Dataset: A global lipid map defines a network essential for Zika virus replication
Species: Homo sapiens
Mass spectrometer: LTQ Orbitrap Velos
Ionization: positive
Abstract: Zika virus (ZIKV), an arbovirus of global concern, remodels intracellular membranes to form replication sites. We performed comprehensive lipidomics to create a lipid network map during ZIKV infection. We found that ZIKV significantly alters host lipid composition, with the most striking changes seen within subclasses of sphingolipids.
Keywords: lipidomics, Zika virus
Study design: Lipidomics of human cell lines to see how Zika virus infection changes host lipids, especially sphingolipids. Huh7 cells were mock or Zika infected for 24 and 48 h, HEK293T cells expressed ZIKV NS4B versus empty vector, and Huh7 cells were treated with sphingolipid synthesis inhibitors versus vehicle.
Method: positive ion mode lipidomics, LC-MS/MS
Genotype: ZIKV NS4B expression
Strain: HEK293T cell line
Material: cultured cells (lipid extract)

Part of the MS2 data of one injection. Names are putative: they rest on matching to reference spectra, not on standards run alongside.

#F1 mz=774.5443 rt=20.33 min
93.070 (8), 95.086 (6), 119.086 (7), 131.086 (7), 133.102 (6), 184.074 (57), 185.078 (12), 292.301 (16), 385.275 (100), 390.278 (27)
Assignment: Ion formula C45H77NO7P+; adduct and structure open. Estimated probability 1.00.
Fragment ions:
  93.070: C7H9+
  95.086: C7H11+
  119.086: C9H11+
  131.086: C10H11+
  133.102: C10H13+
  184.074: C5H15NO4P+
  292.301: C20H38N+
  385.275: C25H37O3+
  390.278: C20H41NO4P+

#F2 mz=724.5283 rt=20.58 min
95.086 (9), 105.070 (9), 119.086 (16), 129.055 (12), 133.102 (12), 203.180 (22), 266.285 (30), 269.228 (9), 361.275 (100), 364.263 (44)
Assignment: Ion formula C41H75NO7P+; adduct and structure open. Estimated probability 1.00.
Fragment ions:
  95.086: C7H11+
  105.070: C8H9+
  119.086: C9H11+
  129.055: C6H9O3+
  133.102: C10H13+
  203.180: C15H23+
  266.285: C18H36N+
  269.228: C20H29+
  361.275: C23H37O3+
  364.263: C18H39NO4P+

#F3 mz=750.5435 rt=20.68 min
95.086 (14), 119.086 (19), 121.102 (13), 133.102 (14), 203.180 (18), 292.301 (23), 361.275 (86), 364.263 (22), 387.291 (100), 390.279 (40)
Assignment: Ion formula C43H77NO7P+; adduct and structure open. Estimated probability 1.00.
Fragment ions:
  95.086: C7H11+
  119.086: C9H11+
  121.102: C9H13+
  133.102: C10H13+
  203.180: C15H23+
  292.301: C20H38N+
  361.275: C23H37O3+
  364.263: C18H39NO4P+
  387.291: C25H39O3+
  390.279: C20H41NO4P+

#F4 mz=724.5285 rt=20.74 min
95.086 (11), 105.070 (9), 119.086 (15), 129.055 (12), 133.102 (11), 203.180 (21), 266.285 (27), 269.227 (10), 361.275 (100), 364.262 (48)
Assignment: Ion formula C41H75NO7P+; adduct and structure open. Estimated probability 1.00.
Fragment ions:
  95.086: C7H11+
  105.070: C8H9+
  119.086: C9H11+
  129.055: C6H9O3+
  133.102: C10H13+
  203.180: C15H23+
  266.285: C18H36N+
  269.227: C20H29+
  361.275: C23H37O3+
  364.262: C18H39NO4P+

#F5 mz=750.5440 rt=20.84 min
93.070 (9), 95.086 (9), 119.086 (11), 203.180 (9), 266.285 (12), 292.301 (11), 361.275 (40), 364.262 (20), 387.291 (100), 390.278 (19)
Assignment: Ion formula C43H77NO7P+; adduct and structure open. Likely class: Glycerophospholipids. Estimated probability 1.00.
Fragment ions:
  93.070: C7H9+
  95.086: C7H11+
  119.086: C9H11+
  203.180: C15H23+
  266.285: C18H36N+
  292.301: C20H38N+
  361.275: C23H37O3+
  364.262: C18H39NO4P+
  387.291: C25H39O3+
  390.278: C20H41NO4P+

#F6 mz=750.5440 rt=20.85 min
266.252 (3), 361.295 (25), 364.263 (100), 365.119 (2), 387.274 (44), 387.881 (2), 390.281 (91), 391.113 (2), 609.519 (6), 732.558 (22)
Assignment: Likely formula C43H76NO7P ([M+H]+, ion C43H77NO7P+). Likely class: Glycerophospholipids. Estimated probability 0.93.
Fragment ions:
  364.263: C18H39NO4P+
  390.281: C27H36NO+

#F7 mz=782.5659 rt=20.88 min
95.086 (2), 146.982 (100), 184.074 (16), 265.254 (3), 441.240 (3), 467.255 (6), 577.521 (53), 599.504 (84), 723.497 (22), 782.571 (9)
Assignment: [M+Na]+ of PC 34:1, C42H82NO8P. Estimated probability 0.97.
Fragment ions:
  146.982: C2H5NaO4P+
  467.255: C23H41NaO6P+
  577.521: C37H69O4+
  723.497: C39H73NaO8P+ loss of C3H9N
  782.571: precursor

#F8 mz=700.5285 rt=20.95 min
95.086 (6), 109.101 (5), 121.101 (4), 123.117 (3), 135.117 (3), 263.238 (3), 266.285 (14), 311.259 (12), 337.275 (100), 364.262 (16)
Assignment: Lipid PE O-34:3 (C39H74NO7P, [M+H]+), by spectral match.
Fragment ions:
  95.086: C7H11+
  109.101: C8H13+
  121.101: C9H13+
  123.117: C9H15+
  135.117: C10H15+
  263.238: C18H31O+
  266.285: C18H36N+
  337.275: C21H37O3+
  364.262: C18H39NO4P+

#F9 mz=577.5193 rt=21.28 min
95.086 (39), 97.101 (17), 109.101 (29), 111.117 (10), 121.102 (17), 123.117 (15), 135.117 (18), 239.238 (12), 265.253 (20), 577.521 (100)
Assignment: Ion formula C37H69O4+; adduct and structure open. Estimated probability 1.00.
Fragment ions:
  95.086: C7H11+
  97.101: C7H13+
  109.101: C8H13+
  111.117: C8H15+
  121.102: C9H13+
  123.117: C9H15+
  135.117: C10H15+
  239.238: C16H31O+
  265.253: C18H33O+
  577.521: precursor

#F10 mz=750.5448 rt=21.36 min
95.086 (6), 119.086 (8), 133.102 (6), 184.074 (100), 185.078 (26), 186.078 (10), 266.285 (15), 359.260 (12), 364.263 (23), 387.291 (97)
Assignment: Ion formula C43H77NO7P+; adduct and structure open. Estimated probability 0.95.
Fragment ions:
  95.086: C7H11+
  119.086: C9H11+
  133.102: C10H13+
  184.074: C5H15NO4P+
  266.285: C18H36N+
  359.260: C23H35O3+
  364.263: C18H39NO4P+
  387.291: C25H39O3+

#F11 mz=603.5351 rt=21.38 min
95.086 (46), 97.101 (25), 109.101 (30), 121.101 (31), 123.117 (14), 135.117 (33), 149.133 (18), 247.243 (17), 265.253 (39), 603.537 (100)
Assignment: Ion formula C39H71O4+; adduct and structure open. Estimated probability 1.00.
Fragment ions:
  95.086: C7H11+
  97.101: C7H13+
  109.101: C8H13+
  121.101: C9H13+
  123.117: C9H15+
  135.117: C10H15+
  149.133: C11H17+
  247.243: C18H31+
  265.253: C18H33O+
  603.537: precursor

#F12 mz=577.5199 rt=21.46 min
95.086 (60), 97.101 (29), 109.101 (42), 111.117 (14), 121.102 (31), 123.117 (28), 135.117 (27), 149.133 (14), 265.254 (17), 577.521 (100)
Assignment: Ion formula C37H69O4+; adduct and structure open. Estimated probability 1.00.
Fragment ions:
  95.086: C7H11+
  97.101: C7H13+
  109.101: C8H13+
  111.117: C8H15+
  121.102: C9H13+
  123.117: C9H15+
  135.117: C10H15+
  149.133: C11H17+
  265.254: C18H33O+
  577.521: precursor

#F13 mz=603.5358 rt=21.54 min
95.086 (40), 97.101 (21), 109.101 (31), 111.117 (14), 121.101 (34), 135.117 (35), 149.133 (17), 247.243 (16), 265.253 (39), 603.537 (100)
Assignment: Ion formula C39H71O4+; adduct and structure open. Likely class: Glycerolipids. Estimated probability 1.00.
Fragment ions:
  95.086: C7H11+
  97.101: C7H13+
  109.101: C8H13+
  111.117: C8H15+
  121.101: C9H13+
  135.117: C10H15+
  149.133: C11H17+
  247.243: C18H31+
  265.253: C18H33O+
  603.537: precursor

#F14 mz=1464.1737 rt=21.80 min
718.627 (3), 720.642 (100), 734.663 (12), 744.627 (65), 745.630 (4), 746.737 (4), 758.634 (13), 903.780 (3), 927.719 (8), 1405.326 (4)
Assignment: No confident match or formula.

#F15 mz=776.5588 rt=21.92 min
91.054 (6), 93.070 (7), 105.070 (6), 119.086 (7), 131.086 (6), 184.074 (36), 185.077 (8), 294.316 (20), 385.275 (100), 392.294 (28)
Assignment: Ion formula C45H79NO7P+; adduct and structure open. Estimated probability 1.00.
Fragment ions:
  91.054: C7H7+
  93.070: C7H9+
  105.070: C8H9+
  119.086: C9H11+
  131.086: C10H11+
  184.074: C5H15NO4P+
  294.316: C20H40N+
  385.275: C25H37O3+
  392.294: C20H43NO4P+

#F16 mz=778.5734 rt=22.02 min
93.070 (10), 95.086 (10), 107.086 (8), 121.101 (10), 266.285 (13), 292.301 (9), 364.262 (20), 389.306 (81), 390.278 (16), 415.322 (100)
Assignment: Ion formula C45H81NO7P+; adduct and structure open. Estimated probability 0.94.
Fragment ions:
  93.070: C7H9+
  95.086: C7H11+
  107.086: C8H11+
  121.101: C9H13+
  266.285: C18H36N+
  292.301: C20H38N+
  364.262: C18H39NO4P+
  389.306: C25H41O3+
  390.278: C20H41NO4P+
  415.322: C27H43O3+

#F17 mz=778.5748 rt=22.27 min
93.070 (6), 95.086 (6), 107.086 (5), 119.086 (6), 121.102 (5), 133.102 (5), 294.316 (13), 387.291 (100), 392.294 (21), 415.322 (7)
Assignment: Ion formula C45H81NO7P+; adduct and structure open. Likely class: Glycerophospholipids. Estimated probability 1.00.
Fragment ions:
  93.070: C7H9+
  95.086: C7H11+
  107.086: C8H11+
  119.086: C9H11+
  121.102: C9H13+
  133.102: C10H13+
  294.316: C20H40N+
  387.291: C25H39O3+
  392.294: C20H43NO4P+
  415.322: C27H43O3+

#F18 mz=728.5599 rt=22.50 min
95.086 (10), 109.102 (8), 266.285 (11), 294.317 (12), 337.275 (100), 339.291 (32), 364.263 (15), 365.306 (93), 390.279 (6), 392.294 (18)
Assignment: Likely formula C41H78NO7P ([M+H]+, ion C41H79NO7P+). Estimated probability 1.00.
Fragment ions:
  95.086: C7H11+
  109.102: C8H13+
  266.285: C18H36N+
  294.317: C20H40N+
  337.275: C21H37O3+
  339.291: C21H39O3+
  364.263: C18H39NO4P+
  365.306: C23H41O3+
  392.294: C20H43NO4P+

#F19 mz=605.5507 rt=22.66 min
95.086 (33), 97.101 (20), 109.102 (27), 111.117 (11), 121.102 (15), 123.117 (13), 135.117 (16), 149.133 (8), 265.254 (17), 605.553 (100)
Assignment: Likely formula C39H74O5 ([M+H-H2O]+, ion C39H73O4+). Estimated probability 0.95.
Fragment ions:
  95.086: C7H11+
  97.101: C7H13+
  109.102: C8H13+
  111.117: C8H15+
  121.102: C9H13+
  123.117: C9H15+
  135.117: C10H15+
  149.133: C11H17+
  265.254: C18H33O+
  605.553: precursor

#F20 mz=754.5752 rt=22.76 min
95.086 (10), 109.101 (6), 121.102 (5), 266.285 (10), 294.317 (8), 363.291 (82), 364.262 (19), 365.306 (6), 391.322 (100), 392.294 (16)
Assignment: Ion formula C43H81NO7P+; adduct and structure open. Estimated probability 1.00.
Fragment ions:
  95.086: C7H11+
  109.101: C8H13+
  121.102: C9H13+
  266.285: C18H36N+
  294.317: C20H40N+
  363.291: C23H39O3+
  364.262: C18H39NO4P+
  365.306: C23H41O3+
  391.322: C25H43O3+
  392.294: C20H43NO4P+

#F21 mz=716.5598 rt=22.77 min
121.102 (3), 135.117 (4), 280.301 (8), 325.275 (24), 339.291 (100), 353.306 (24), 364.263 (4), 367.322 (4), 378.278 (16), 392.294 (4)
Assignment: Likely formula C40H78NO7P ([M+H]+, ion C40H79NO7P+). Likely class: Glycerophospholipids. Estimated probability 1.00.
Fragment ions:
  280.301: C19H38N+
  325.275: C20H37O3+
  339.291: C21H39O3+
  353.306: C22H41O3+
  378.278: C19H41NO4P+

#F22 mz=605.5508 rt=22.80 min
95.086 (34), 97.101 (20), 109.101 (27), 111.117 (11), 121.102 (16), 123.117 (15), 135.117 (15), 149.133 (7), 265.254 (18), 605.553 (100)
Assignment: Likely formula C39H74O5 ([M+H-H2O]+, ion C39H73O4+). Estimated probability 0.95.
Fragment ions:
  95.086: C7H11+
  97.101: C7H13+
  109.101: C8H13+
  111.117: C8H15+
  121.102: C9H13+
  123.117: C9H15+
  135.117: C10H15+
  149.133: C11H17+
  265.254: C18H33O+
  605.553: precursor

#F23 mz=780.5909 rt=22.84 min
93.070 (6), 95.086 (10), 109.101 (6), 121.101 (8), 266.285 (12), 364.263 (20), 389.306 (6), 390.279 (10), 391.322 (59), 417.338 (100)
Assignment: Ion formula C45H83NO7P+; adduct and structure open. Estimated probability 0.98.
Fragment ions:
  93.070: C7H9+
  95.086: C7H11+
  109.101: C8H13+
  121.101: C9H13+
  266.285: C18H36N+
  364.263: C18H39NO4P+
  389.306: C25H41O3+
  390.279: C20H41NO4P+
  391.322: C25H43O3+
  417.338: C27H45O3+

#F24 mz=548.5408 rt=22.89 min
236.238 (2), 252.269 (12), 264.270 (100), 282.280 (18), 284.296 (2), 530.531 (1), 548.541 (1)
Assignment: [M+H-H2O]+ of Cer 18:1;O2/18:0, C36H71NO3 (rule-based lipid annotation).
Fragment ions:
  252.269: C17H34N+
  264.270: C18H34N+
  282.280: C18H36NO+
  548.541: precursor

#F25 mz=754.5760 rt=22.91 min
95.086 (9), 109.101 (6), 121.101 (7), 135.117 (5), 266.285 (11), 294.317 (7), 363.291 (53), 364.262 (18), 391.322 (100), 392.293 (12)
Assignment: Ion formula C43H81NO7P+; adduct and structure open. Likely class: Glycerophospholipids. Estimated probability 1.00.
Fragment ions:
  95.086: C7H11+
  109.101: C8H13+
  121.101: C9H13+
  135.117: C10H15+
  266.285: C18H36N+
  294.317: C20H40N+
  363.291: C23H39O3+
  364.262: C18H39NO4P+
  391.322: C25H43O3+
  392.293: C20H43NO4P+

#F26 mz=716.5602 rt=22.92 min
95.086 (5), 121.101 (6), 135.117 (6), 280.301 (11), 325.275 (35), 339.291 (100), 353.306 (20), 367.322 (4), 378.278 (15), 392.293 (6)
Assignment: Likely formula C40H78NO7P ([M+H]+, ion C40H79NO7P+). Estimated probability 0.98.
Fragment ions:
  95.086: C7H11+
  121.101: C9H13+
  135.117: C10H15+
  280.301: C19H38N+
  325.275: C20H37O3+
  339.291: C21H39O3+
  353.306: C22H41O3+
  378.278: C19H41NO4P+
  392.293: C20H43NO4P+

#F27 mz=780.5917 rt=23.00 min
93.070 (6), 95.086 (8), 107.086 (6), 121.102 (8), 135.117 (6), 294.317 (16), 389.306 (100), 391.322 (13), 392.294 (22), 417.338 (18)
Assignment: Ion formula C45H83NO7P+; adduct and structure open. Estimated probability 1.00.
Fragment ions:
  93.070: C7H9+
  95.086: C7H11+
  107.086: C8H11+
  121.102: C9H13+
  135.117: C10H15+
  294.317: C20H40N+
  389.306: C25H41O3+
  391.322: C25H43O3+
  392.294: C20H43NO4P+
  417.338: C27H45O3+

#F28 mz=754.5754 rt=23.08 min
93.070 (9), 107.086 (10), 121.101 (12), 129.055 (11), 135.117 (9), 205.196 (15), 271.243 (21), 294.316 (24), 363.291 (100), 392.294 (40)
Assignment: Ion formula C43H81NO7P+; adduct and structure open. Estimated probability 1.00.
Fragment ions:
  93.070: C7H9+
  107.086: C8H11+
  121.101: C9H13+
  129.055: C6H9O3+
  135.117: C10H15+
  205.196: C15H25+
  271.243: C20H31+
  294.316: C20H40N+
  363.291: C23H39O3+
  392.294: C20H43NO4P+

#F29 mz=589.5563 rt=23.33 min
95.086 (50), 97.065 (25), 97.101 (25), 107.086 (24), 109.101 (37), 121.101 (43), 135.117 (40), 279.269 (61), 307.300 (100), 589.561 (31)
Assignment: Ion formula C39H73O3+; adduct and structure open. Estimated probability 0.99.
Fragment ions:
  95.086: C7H11+
  97.065: C6H9O+
  97.101: C7H13+
  107.086: C8H11+
  109.101: C8H13+
  121.101: C9H13+
  135.117: C10H15+
  279.269: C19H35O+
  307.300: C21H39O+
  589.561: precursor

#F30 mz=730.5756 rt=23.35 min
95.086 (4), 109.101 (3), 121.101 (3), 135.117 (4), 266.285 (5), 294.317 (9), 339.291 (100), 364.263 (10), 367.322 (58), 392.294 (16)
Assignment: Ion formula C41H81NO7P+; adduct and structure open. Estimated probability 0.99.
Fragment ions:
  266.285: C18H36N+
  294.317: C20H40N+
  339.291: C21H39O3+
  364.263: C18H39NO4P+
  367.322: C23H43O3+
  392.294: C20H43NO4P+
